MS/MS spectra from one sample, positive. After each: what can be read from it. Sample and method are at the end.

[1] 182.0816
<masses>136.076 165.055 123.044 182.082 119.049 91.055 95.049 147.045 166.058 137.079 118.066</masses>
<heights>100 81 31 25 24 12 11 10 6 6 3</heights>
<label>"C8H10NO+ loss of CH2O2" "C9H9O3+ loss of NH3" "C7H7O2+ loss of C2H5NO" "C9H12NO3+ precursor" "C8H7O+ loss of CH5NO2" "C7H7+ loss of C2H5NO3" "C6H7O+ loss of C3H5NO2" "C9H7O2+ loss of H2O + NH3" "" "" ""</label>
Interpretation: Ion formula C9H12NO3+; adduct and structure open. It comes off at 0.5 min.

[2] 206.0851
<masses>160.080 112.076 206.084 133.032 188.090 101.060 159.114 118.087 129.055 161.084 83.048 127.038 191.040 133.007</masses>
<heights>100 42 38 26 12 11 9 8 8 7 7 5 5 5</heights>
<label>"C7H14NOS+ loss of CH2O2" "C6H10NO+ loss of C2H6O2S" "C8H16NO3S+ precursor" "C5H9O2S+ loss of C3H7NO" "" "C5H9O2+ loss of C3H7NOS" "" "C5H12NO2+ loss of C3H4OS" "C6H9O3+ loss of C2H7NS" "" "" "" "" ""</label>
Interpretation: Likely formula C8H15NO3S ([M+H]+, ion C8H16NO3S+). It comes off at 0.5 min.
Chance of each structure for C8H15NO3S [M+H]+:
  4-methylsulfanyl-2-(2-oxopropylamino)butanoic acid, CSCCC(NCC(C)=O)C(=O)O (0.21)
  something else (0.79)

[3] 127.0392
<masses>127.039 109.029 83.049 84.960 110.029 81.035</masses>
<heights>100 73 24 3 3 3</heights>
<label>"C6H7O3+ precursor" "C6H5O2+ loss of H2O" "C5H7O+ loss of CO2" "" "" ""</label>
Interpretation: Ion formula C6H7O3+; adduct and structure open. It comes off at 0.6 min.

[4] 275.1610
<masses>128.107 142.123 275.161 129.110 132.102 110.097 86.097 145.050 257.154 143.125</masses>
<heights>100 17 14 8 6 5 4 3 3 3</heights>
<label>"C7H14NO+ loss of C5H9NO4" "C8H16NO+ loss of C4H7NO4" "C12H23N2O5+ precursor" "" "C6H14NO2+ loss of C6H9NO3" "C7H12N+ loss of C5H11NO5" "" "" "" ""</label>
Interpretation: Likely formula C12H22N2O5 ([M+H]+, ion C12H23N2O5+). It comes off at 0.6 min.

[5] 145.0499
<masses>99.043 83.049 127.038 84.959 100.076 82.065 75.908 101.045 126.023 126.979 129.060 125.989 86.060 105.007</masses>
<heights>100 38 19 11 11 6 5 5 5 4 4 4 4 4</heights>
<label>"C5H7O2+ loss of CH2O2" "C5H7O+ loss of CH2O3" "" "" "" "" "" "" "" "" "" "" "" ""</label>
Interpretation: Ion formula C6H9O4+; adduct and structure open. It comes off at 0.6 min.

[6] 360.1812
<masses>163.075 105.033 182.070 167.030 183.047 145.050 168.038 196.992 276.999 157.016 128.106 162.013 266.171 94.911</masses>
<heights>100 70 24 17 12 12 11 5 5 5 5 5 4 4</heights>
<label>"C10H11O2+ loss of C10H15NO3" "C7H5O+" "" "" "" "C6H9O4+" "" "" "" "" "C7H14NO+" "" "" ""</label>
Interpretation: Ion formula C20H26NO5+; adduct and structure open. It comes off at 1.1 min.

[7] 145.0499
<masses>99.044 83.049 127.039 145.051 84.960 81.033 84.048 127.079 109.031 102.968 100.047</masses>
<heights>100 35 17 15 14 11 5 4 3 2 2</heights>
<label>"C5H7O2+ loss of CH2O2" "C5H7O+ loss of CH2O3" "C6H7O3+ loss of H2O" "C6H9O4+ precursor" "" "C5H5O+ loss of CH2O2 + H2O" "" "" "" "" ""</label>
Interpretation: Ion formula C6H9O4+; adduct and structure open. It comes off at 1.1 min.

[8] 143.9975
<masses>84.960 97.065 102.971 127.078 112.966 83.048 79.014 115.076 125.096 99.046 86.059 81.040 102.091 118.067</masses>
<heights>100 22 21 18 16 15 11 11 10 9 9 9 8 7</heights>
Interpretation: Not annotated. It comes off at 1.4 min.

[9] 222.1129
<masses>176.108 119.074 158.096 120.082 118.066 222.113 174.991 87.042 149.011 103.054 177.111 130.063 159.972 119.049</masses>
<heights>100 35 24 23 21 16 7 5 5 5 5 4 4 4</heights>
<label>"C11H14NO+ loss of CH2O2" "C8H9N+•" "C11H12N+ loss of CH2O2 + H2O" "" "C8H8N+ loss of C4H8O3" "C12H16NO3+ precursor" "" "" "" "C8H7+ loss of C4H9NO3" "" "" "" ""</label>
Interpretation: Likely formula C12H15NO3 ([M+H]+, ion C12H16NO3+). It comes off at 1.8 min.
Chance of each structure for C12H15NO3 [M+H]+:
  2-(2-oxopropylamino)-3-phenylpropanoic acid, CC(=O)CNC(Cc1ccccc1)C(=O)O (0.17)
  something else (0.83)

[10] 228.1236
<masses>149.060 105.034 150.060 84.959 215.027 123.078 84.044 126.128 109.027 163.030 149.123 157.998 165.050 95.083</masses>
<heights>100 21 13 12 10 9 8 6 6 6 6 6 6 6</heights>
<label>"C9H9O2+ loss of C2H9NO2" "C7H5O+ loss of C4H13NO3" "" "" "" "" "C4H6NO+ loss of C7H12O3" "C8H16N+ loss of C3H2O4" "" "" "" "" "" ""</label>
Interpretation: Ion formula C11H18NO4+; adduct and structure open. It comes off at 2.3 min.

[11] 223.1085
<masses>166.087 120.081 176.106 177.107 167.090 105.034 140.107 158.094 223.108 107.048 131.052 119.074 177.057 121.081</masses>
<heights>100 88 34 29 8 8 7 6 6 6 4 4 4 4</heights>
<label>"C9H12NO2+ loss of C2H3NO" "C8H10N+ loss of C3H5NO3" "" "" "" "" "" "" "C11H15N2O3+ precursor" "" "" "" "" ""</label>
Interpretation: Tentative: Glycyl-L-phenylalanine (C11H14N2O3, [M+H]+), NCC(=O)NC(Cc1ccccc1)C(=O)O, or a close isomer. It comes off at 2.4 min.

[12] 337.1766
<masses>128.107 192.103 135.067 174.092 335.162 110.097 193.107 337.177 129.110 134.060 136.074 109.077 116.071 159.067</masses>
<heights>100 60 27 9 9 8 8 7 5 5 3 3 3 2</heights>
<label>"C7H14NO+" "C11H14NO2+ loss of C6H11NO3" "C8H9NO+•" "C11H12NO+ loss of C6H13NO4" "" "C7H12N+" "" "C17H25N2O5+ precursor" "" "C8H8NO+" "" "" "" ""</label>
Interpretation: Likely formula C17H24N2O5 ([M+H]+, ion C17H25N2O5+). It comes off at 2.6 min.

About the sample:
Source: Homo sapiens
Acquired on: maXis
Preparation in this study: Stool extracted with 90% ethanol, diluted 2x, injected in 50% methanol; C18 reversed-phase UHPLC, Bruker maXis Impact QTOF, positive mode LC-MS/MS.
Treatment: antibiotic use: <6 months
Cesarean delivery: No
Clinical group: rotavirus vaccine responder
Extract: 90% ethanol
Material: stool
Title: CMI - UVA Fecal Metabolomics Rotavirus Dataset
